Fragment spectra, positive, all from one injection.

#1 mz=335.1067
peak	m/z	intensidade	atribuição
1	69.0342	999	C4H5O+
2	150.0368	541	C8H8NS+
3	152.0525	84	C8H10NS+
4	176.0523	75	C10H10NS+
5	188.1064	60	C12H14NO+
6	203.0628	83	C11H11N2S+
7	204.0472	510	C11H10NOS+
8	218.0626	133	C12H12NOS+
9	220.0788	87	C12H14NOS+
10	221.0735	103	C11H13N2OS+
Assignment: The ion is C16H19N2O4S+. Confidence 0.94. Retention time: 42.0 min.

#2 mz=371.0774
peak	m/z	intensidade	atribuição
1	91.0578	67
2	310.0464	122	C17H10O6+•
3	325.0694	999	C18H13O6+ loss of CH2O2
4	353.0634	125	C19H13O7+ loss of H2O
Assignment: Best ion formula, uncertain: C19H15O8+. Confidence 0.84. Retention time: 42.2 min.

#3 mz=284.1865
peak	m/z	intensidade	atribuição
1	57.0706	298	C4H9+
2	85.1017	224	C6H13+
3	147.1162	679	C11H15+
4	161.1326	271	C12H17+
5	171.1170	227	C13H15+
6	189.1269	999	C13H17O+ loss of C2H9NO3
7	206.1539	196	C13H20NO+ loss of C2H6O3
8	207.1377	439	C13H19O2+ loss of C2H7NO2
9	224.1637	264	C13H22NO2+ loss of C2H4O2
10	249.1476	231	C15H21O3+ loss of H2O + NH3
Assignment: The ion is C15H26NO4+. Confidence 1.00. Retention time: 42.7 min.

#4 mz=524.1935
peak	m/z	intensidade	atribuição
1	136.0751	165	C8H10NO+
2	150.0912	221	C9H12NO+
3	151.0385	91	C8H7O3+
4	162.0905	136	C10H12NO+
5	188.1064	999	C12H14NO+
6	217.0495	95	C12H9O4+
7	301.0699	109	C16H13O6+
8	339.0845	441	C19H15O6+
9	488.1693	217	C28H26NO7+ loss of 2 H2O
10	506.1803	195	C28H28NO8+ loss of H2O
Assignment: The ion is C28H30NO9+. Confidence 0.93. Retention time: 42.7 min.

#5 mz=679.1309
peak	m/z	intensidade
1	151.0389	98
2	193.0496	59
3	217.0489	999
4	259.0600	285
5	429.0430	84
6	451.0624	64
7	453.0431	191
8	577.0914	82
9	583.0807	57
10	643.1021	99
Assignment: No confident match or formula. Retention time: 42.7 min.

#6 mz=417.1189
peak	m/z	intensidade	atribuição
1	139.0388	58	C7H7O3+
2	149.0229	263	C8H5O3+
3	177.0174	74	C9H5O4+
4	181.0491	206	C9H9O4+
5	185.0438	208	C8H9O5+
6	191.0696	299	C11H11O3+
7	195.0282	102	C9H7O5+
8	209.0439	520	C10H9O5+
9	217.0488	999	C12H9O4+
10	399.1074	122	C21H19O8+ loss of H2O
Assignment: Ion C21H21O9+, likely [M+H]+ of C21H20O9; structure open. Confidence 0.94. Retention time: 42.8 min.

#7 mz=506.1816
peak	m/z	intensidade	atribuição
1	136.0753	165	C8H10NO+
2	150.0908	44	C9H12NO+
3	162.0910	37
4	188.1064	999	C12H14NO+
5	217.0493	105	C12H9O4+
6	243.0267	70
7	301.0700	92	C16H13O6+
8	339.0851	502	C19H15O6+
9	488.1700	162	C28H26NO7+ loss of H2O
Assignment: The ion is C28H28NO8+. Another ion of the same compound would help confirm this. Confidence 0.91. Retention time: 42.8 min.

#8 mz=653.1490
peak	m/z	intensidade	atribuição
1	459.1061	56	C26H19O8+
2	469.0916	376	C27H17O8+
3	483.1054	61	C28H19O8+
4	487.1012	179	C27H19O9+
5	497.0836	312
6	511.1007	132	C29H19O9+
7	515.0941	374	C28H19O10+
8	529.1097	177	C29H21O10+
9	531.0908	141	C28H19O11+
10	533.1066	999	C28H21O11+
Assignment: Ion C32H29O15+, likely [M+H]+ of C32H28O15; structure open. Confidence 0.95. Retention time: 42.9 min.
Candidates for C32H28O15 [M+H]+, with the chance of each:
- CC(=O)OC12CC(C(=O)c3c1cc1c(c3O)C(C)OC(CC(=O)O)C1)c1c(O)c3c(c(O)c12)C(O)=C(CC(O)CC(=O)O)C(=O)C3=O 0.24
- none of these 0.76

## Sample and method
Organism: Streptomyces coelicolor
Acquired on: Diones UltiMate 3000
Preparation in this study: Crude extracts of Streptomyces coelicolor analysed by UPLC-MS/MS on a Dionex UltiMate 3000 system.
Title: Streptomyces data August 2019
